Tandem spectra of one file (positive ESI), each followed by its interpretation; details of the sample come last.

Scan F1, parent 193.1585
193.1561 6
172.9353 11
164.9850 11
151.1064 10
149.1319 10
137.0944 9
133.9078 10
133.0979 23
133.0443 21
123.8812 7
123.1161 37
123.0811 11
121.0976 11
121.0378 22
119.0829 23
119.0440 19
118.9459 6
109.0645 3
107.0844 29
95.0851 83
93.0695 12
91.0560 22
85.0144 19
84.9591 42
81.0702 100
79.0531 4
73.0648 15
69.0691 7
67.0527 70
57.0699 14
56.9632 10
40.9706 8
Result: Ion formula C13H21O+; adduct and structure open. (p = 0.99).
Annotated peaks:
- 57.0699: C4H9+ (loss of C9H12O)
- 69.0691: C5H9+ (loss of C8H12O)
- 73.0648: C4H9O+ (loss of C9H12)
- 79.0531: C6H7+ (loss of C7H14O)
- 81.0702: C6H9+ (loss of C7H12O)
- 93.0695: C7H9+ (loss of C6H12O)
- 95.0851: C7H11+ (loss of C6H10O)
- 107.0844: C8H11+ (loss of C5H10O)
- 123.0811: C8H11O+ (loss of C5H10)
- 123.1161: C9H15+ (loss of C4H6O)
- 149.1319: C11H17+ (loss of C2H4O)
- 193.1561: C13H21O+ precursor

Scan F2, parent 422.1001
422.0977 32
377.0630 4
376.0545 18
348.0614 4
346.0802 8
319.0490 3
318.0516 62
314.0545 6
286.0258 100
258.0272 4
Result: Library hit: O-Des[2-aminoethyl]-O-carboxymethyl dehydroamlodipine; C20H20ClNO7; [M+H]+; CCOC(=O)c1c(COCC(=O)O)nc(C)c(C(=O)OC)c1-c1ccccc1Cl. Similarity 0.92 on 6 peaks.
Annotated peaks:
- 286.0258: C15H9ClNO3+ (loss of C5H12O4)
- 318.0516: C16H13ClNO4+ (loss of C4H8O3)
- 348.0614: C17H15ClNO5+ (*c1c(COCC(=O)O)nc(C)c(C(=O)OC)c1-c1ccccc1Cl)
- 422.0977: C20H21ClNO7+ precursor

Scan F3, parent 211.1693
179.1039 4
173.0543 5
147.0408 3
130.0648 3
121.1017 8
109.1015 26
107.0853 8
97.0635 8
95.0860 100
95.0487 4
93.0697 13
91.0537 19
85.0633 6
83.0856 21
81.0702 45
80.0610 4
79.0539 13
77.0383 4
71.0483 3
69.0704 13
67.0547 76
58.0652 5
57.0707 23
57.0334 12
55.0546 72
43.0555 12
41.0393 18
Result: Ion formula C13H23O2+; adduct and structure open. (p = 1.00).
Annotated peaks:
- 41.0393: C3H5+ (loss of C10H18O2)
- 55.0546: C4H7+ (loss of C9H16O2)
- 57.0334: C3H5O+ (loss of C10H18O)
- 57.0707: C4H9+ (loss of C9H14O2)
- 67.0547: C5H7+ (loss of C8H16O2)
- 69.0704: C5H9+ (loss of C8H14O2)
- 79.0539: C6H7+ (loss of C7H16O2)
- 81.0702: C6H9+ (loss of C7H14O2)
- 83.0856: C6H11+ (loss of C7H12O2)
- 91.0537: C7H7+ (loss of C6H16O2)
- 93.0697: C7H9+ (loss of C6H14O2)
- 95.0487: C6H7O+ (loss of C7H16O)
- 95.0860: C7H11+ (loss of C6H12O2)
- 107.0853: C8H11+ (loss of C5H12O2)
- 109.1015: C8H13+ (loss of C5H10O2)
- 121.1017: C9H13+ (loss of C4H10O2)

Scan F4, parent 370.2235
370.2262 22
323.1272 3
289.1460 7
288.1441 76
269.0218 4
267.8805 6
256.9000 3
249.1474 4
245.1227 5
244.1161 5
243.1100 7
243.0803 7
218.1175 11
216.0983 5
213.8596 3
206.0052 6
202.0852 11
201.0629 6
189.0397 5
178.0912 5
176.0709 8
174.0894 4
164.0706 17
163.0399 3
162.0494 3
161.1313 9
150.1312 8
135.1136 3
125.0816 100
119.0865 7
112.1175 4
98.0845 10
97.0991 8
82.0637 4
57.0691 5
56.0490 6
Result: Tentative: Cilostazol (C20H27N5O2, [M+H]+), O=C1CCc2cc(OCCCCc3nnnn3C3CCCCC3)ccc2N1, or a close isomer. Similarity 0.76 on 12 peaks.
Annotated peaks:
- 125.0816: C5H9N4+
- 164.0706: C9H10NO2+
- 176.0709: C10H10NO2+ (loss of C10H18N4)
- 202.0852: C12H12NO2+ (loss of C8H16N4)
- 218.1175: C13H16NO2+ (loss of C7H12N4)
- 288.1441: C14H18N5O2+ (loss of C6H10)
- 370.2262: C20H28N5O2+ precursor

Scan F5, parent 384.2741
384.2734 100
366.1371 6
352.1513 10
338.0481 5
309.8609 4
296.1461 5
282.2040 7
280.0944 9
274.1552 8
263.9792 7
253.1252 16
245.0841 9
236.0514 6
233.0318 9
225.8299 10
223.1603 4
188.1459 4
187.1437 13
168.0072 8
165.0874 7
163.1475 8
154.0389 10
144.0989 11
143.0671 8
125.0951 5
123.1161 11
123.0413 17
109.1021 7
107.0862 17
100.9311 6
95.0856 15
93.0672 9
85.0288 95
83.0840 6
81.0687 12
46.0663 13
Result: Ion formula C21H38NO5+; adduct and structure open. (p = 0.99).
Annotated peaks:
- 81.0687: C6H9+
- 85.0288: C4H5O2+
- 95.0856: C7H11+
- 107.0862: C8H11+
- 123.1161: C9H15+
- 125.0951: C8H13O+
- 163.1475: C12H19+
- 384.2734: C21H38NO5+ precursor

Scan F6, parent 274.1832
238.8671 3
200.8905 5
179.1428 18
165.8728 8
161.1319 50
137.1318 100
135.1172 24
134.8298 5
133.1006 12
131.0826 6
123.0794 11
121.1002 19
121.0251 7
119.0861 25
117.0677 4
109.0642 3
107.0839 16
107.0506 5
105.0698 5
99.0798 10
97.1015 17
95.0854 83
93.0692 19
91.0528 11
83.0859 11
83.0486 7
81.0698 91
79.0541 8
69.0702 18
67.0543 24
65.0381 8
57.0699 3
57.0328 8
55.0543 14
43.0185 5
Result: Tentative composition C14H28NO2S+. (p = 0.71).
Annotated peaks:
- 43.0185: C2H3O+
- 55.0543: C4H7+
- 57.0328: C3H5O+
- 65.0381: C5H5+
- 67.0543: C5H7+
- 69.0702: C5H9+
- 79.0541: C6H7+ (loss of C8H21NO2S)
- 81.0698: C6H9+ (loss of C8H19NO2S)
- 83.0486: C5H7O+ (loss of C9H21NOS)
- 83.0859: C6H11+ (loss of C8H17NO2S)
- 93.0692: C7H9+ (loss of C7H19NO2S)
- 95.0854: C7H11+ (loss of C7H17NO2S)
- 97.1015: C7H13+ (loss of C7H15NO2S)
- 99.0798: C6H11O+ (loss of C8H17NOS)
- 105.0698: C8H9+ (loss of C6H19NO2S)
- 119.0861: C9H11+ (loss of C5H17NO2S)
- 121.1002: C9H13+ (loss of C5H15NO2S)
- 123.0794: C8H11O+ (loss of C6H17NOS)
- 133.1006: C10H13+ (loss of C4H15NO2S)
- 135.1172: C10H15+ (loss of C4H13NO2S)
- 137.1318: C10H17+ (loss of C4H11NO2S)
- 161.1319: C12H17+ (loss of C2H11NO2S)
- 179.1428: C12H19O+ (loss of C2H9NOS)

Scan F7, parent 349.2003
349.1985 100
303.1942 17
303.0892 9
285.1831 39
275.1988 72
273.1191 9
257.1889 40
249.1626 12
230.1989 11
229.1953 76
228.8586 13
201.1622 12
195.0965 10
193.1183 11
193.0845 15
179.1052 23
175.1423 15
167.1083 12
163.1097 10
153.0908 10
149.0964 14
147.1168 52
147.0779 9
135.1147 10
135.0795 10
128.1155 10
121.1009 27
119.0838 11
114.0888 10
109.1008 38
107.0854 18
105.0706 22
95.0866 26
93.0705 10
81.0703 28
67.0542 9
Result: Ion formula C20H29O5+; adduct and structure open. (p = 0.99).
Annotated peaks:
- 67.0542: C5H7+
- 81.0703: C6H9+
- 93.0705: C7H9+
- 105.0706: C8H9+
- 107.0854: C8H11+
- 109.1008: C8H13+
- 121.1009: C9H13+
- 135.0795: C9H11O+
- 147.1168: C11H15+
- 149.0964: C10H13O+
- 153.0908: C9H13O2+ (loss of C11H16O3)
- 179.1052: C11H15O2+ (loss of C9H14O3)
- 229.1953: C17H25+ (loss of C3H4O5)
- 249.1626: C19H21+ (loss of CH8O5)
- 257.1889: C18H25O+ (loss of C2H4O4)
- 275.1988: C18H27O2+ (loss of C2H2O3)
- 285.1831: C19H25O2+ (loss of CH2O2 + H2O)
- 303.1942: C19H27O3+ (loss of CH2O2)
- 349.1985: C20H29O5+ precursor

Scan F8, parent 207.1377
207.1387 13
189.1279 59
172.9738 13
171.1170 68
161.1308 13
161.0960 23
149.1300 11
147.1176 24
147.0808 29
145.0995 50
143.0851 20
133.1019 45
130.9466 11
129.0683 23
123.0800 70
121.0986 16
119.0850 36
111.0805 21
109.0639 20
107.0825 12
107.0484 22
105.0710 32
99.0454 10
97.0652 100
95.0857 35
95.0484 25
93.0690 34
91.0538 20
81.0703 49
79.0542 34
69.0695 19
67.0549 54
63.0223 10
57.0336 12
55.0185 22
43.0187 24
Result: Ion formula C13H19O2+; adduct and structure open. (p = 1.00).
Annotated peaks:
- 43.0187: C2H3O+ (loss of C11H16O)
- 55.0185: C3H3O+ (loss of C10H16O)
- 57.0336: C3H5O+ (loss of C10H14O)
- 63.0223: C5H3+ (loss of C8H16O2)
- 67.0549: C5H7+ (loss of C8H12O2)
- 69.0695: C5H9+ (loss of C8H10O2)
- 79.0542: C6H7+ (loss of C7H12O2)
- 81.0703: C6H9+ (loss of C7H10O2)
- 91.0538: C7H7+ (loss of C6H12O2)
- 93.0690: C7H9+ (loss of C6H10O2)
- 95.0484: C6H7O+ (loss of C7H12O)
- 95.0857: C7H11+ (loss of C6H8O2)
- 97.0652: C6H9O+ (loss of C7H10O)
- 107.0484: C7H7O+ (loss of C6H12O)
- 109.0639: C7H9O+ (loss of C6H10O)
- 111.0805: C7H11O+ (loss of C6H8O)
- 119.0850: C9H11+ (loss of C4H8O2)
- 123.0800: C8H11O+ (loss of C5H8O)
- 133.1019: C10H13+ (loss of C3H6O2)
- 143.0851: C11H11+ (loss of C2H8O2)
- 147.0808: C10H11O+ (loss of C3H8O)
- 161.0960: C11H13O+ (loss of C2H6O)
- 171.1170: C13H15+ (loss of 2 H2O)
- 189.1279: C13H17O+ (loss of H2O)
- 207.1387: C13H19O2+ precursor

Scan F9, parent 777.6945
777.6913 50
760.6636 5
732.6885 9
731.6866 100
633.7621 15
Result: Ion formula C47H94NaO6+; adduct and structure open. Likely class: Carboxylic acids and derivatives. (p = 0.92).
Annotated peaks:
- 731.6866: C46H92NaO4+ (loss of CH2O2)
- 777.6913: C47H94NaO6+ precursor

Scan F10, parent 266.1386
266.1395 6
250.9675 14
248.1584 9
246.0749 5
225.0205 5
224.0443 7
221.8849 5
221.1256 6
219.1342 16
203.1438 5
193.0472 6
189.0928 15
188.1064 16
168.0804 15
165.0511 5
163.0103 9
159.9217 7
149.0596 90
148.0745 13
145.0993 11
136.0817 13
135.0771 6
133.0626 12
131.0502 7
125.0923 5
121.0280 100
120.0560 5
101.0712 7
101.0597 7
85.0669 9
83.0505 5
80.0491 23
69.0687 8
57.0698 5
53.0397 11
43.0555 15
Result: Ion formula C14H20NO4+; adduct and structure open. (p = 0.97).
Annotated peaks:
- 57.0698: C4H9+
- 80.0491: C5H6N+ (loss of C9H14O4)
- 101.0597: C5H9O2+ (loss of C9H11NO2)
- 121.0280: C7H5O2+ (loss of C7H15NO2)
- 148.0745: C9H10NO+ (loss of C5H10O3)
- 149.0596: C9H9O2+ (loss of C5H11NO2)
- 168.0804: C12H10N+ (loss of C2H10O4)
- 188.1064: C12H14NO+ (loss of C2H6O3)
- 266.1395: C14H20NO4+ precursor

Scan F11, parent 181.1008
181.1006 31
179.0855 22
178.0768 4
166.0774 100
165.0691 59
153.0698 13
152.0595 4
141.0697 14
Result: Ion formula C14H13+; adduct and structure open. (p = 1.00).
Annotated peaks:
- 141.0697: C11H9+ (loss of C3H4)
- 153.0698: C12H9+ (loss of C2H4)
- 165.0691: C13H9+ (loss of CH4)
- 166.0774: C13H10+•
- 181.1006: C14H13+ precursor

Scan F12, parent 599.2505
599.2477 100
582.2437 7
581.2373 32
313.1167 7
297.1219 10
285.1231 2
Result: Likely formula C33H34N4O7 ([M+H]+, ion C33H35N4O7+). (p = 0.91).
Annotated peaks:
- 285.1231: C16H17N2O3+
- 297.1219: C17H17N2O3+
- 313.1167: C17H17N2O4+
- 581.2373: C33H33N4O6+ (loss of H2O)
- 582.2437: C33H34N4O6+•
- 599.2477: C33H35N4O7+ precursor

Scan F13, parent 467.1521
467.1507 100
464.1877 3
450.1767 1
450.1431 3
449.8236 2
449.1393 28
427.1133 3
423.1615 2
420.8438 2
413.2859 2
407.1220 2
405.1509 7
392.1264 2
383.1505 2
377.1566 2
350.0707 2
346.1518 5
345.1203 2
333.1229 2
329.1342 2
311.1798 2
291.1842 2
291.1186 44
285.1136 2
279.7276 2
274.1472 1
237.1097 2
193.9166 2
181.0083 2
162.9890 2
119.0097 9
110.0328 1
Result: Ion formula C20H28NaO11+; adduct and structure open. (p = 0.94).
Annotated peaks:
- 119.0097: C5H4NaO2+
- 291.1186: C14H20NaO5+ (loss of C6H8O6)
- 405.1509: C19H26NaO8+ (loss of CH2O3)
- 423.1615: C19H28NaO9+ (loss of CO2)
- 449.1393: C20H26NaO10+ (loss of H2O)
- 467.1507: C20H28NaO11+ precursor

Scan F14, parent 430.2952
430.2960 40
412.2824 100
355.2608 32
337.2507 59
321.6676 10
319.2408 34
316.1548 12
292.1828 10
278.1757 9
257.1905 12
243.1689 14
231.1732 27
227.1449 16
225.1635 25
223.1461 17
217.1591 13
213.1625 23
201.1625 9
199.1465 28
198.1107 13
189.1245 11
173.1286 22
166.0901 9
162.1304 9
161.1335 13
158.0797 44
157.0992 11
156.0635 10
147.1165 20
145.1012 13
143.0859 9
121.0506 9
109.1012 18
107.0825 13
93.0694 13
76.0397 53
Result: Ion formula C26H40NO4+; adduct and structure open. (p = 1.00).
Annotated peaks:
- 76.0397: C2H6NO2+
- 93.0694: C7H9+
- 109.1012: C8H13+
- 143.0859: C11H11+
- 145.1012: C11H13+
- 147.1165: C11H15+
- 201.1625: C15H21+
- 213.1625: C16H21+
- 217.1591: C15H21O+
- 225.1635: C17H21+
- 231.1732: C16H23O+ (loss of C10H17NO3)
- 257.1905: C18H25O+ (loss of C8H15NO3)
- 316.1548: C18H22NO4+ (loss of C8H18)
- 319.2408: C24H31+ (loss of C2H9NO4)
- 337.2507: C24H33O+ (loss of C2H7NO3)
- 355.2608: C24H35O2+ (loss of C2H5NO2)
- 412.2824: C26H38NO3+ (loss of H2O)
- 430.2960: C26H40NO4+ precursor

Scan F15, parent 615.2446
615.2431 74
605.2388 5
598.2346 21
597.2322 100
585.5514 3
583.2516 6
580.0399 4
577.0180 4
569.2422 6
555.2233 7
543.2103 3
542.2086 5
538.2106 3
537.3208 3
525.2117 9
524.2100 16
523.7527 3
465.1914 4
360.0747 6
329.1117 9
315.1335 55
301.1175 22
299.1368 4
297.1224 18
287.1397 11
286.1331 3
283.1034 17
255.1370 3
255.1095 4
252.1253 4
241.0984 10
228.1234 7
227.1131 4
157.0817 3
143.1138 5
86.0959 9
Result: Likely formula C33H34N4O8 ([M+H]+, ion C33H35N4O8+). (p = 0.91).
Annotated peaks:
- 86.0959: C5H12N+
- 227.1131: C9H15N4O3+
- 228.1234: C11H18NO4+
- 283.1034: C11H15N4O5+
- 297.1224: C17H17N2O3+
- 301.1175: C16H17N2O4+
- 315.1335: C17H19N2O4+
- 329.1117: C17H17N2O5+
- 525.2117: C30H29N4O5+ (loss of C3H6O3)
- 555.2233: C31H31N4O6+ (loss of C2H4O2)
- 597.2322: C33H33N4O7+ (loss of H2O)
- 615.2431: C33H35N4O8+ precursor

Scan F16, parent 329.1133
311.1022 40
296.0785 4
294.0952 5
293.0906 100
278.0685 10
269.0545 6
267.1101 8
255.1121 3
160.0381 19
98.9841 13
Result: Likely formula C17H16N2O5 ([M+H]+, ion C17H17N2O5+). (p = 0.81).
Annotated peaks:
- 160.0381: C9H6NO2+ (loss of C8H11NO3)
- 269.0545: C14H9N2O4+ (loss of C3H8O)
- 293.0906: C17H13N2O3+ (loss of 2 H2O)
- 311.1022: C17H15N2O4+ (loss of H2O)

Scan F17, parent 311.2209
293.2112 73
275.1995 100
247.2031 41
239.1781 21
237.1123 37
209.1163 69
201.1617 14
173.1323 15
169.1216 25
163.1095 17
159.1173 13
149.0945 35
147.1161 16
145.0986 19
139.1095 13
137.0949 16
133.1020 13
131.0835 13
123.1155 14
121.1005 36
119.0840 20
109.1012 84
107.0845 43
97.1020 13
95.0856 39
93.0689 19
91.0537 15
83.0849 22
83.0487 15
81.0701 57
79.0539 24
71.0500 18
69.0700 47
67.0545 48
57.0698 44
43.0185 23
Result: Ion formula C18H31O4+; adduct and structure open. (p = 1.00).
Annotated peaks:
- 43.0185: C2H3O+
- 57.0698: C4H9+
- 67.0545: C5H7+
- 69.0700: C5H9+
- 79.0539: C6H7+
- 81.0701: C6H9+
- 83.0487: C5H7O+
- 83.0849: C6H11+
- 91.0537: C7H7+
- 93.0689: C7H9+
- 95.0856: C7H11+
- 107.0845: C8H11+
- 109.1012: C8H13+
- 121.1005: C9H13+ (loss of C9H18O4)
- 137.0949: C9H13O+ (loss of C9H18O3)
- 147.1161: C11H15+ (loss of C7H16O4)
- 159.1173: C12H15+ (loss of C6H16O4)
- 169.1216: C10H17O2+ (loss of C8H14O2)
- 209.1163: C12H17O3+ (loss of C6H14O)
- 239.1781: C18H23+ (loss of H8O4)
- 275.1995: C18H27O2+ (loss of 2 H2O)
- 293.2112: C18H29O3+ (loss of H2O)

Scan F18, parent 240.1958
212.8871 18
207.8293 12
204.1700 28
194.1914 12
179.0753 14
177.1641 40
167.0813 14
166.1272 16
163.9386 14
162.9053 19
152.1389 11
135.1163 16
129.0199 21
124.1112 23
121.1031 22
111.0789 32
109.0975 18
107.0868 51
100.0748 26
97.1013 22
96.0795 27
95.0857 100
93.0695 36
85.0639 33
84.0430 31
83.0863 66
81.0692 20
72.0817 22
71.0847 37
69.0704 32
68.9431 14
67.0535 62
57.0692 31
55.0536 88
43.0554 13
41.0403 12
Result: Ion formula C14H26NO2+; adduct and structure open. (p = 0.95).
Annotated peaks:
- 55.0536: C4H7+ (loss of C10H19NO2)
- 57.0692: C4H9+ (loss of C10H17NO2)
- 67.0535: C5H7+ (loss of C9H19NO2)
- 69.0704: C5H9+ (loss of C9H17NO2)
- 71.0847: C5H11+ (loss of C9H15NO2)
- 81.0692: C6H9+ (loss of C8H17NO2)
- 83.0863: C6H11+ (loss of C8H15NO2)
- 85.0639: C5H9O+ (loss of C9H17NO)
- 93.0695: C7H9+ (loss of C7H17NO2)
- 95.0857: C7H11+ (loss of C7H15NO2)
- 97.1013: C7H13+ (loss of C7H13NO2)
- 135.1163: C10H15+ (loss of C4H11NO2)
- 177.1641: C13H21+ (loss of CH5NO2)

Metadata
Species: Homo sapiens
Instrument: 6545 Q-TOF LC/MS
Study: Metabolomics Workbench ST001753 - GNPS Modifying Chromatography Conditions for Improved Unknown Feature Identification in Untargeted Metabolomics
Keywords: GNPS
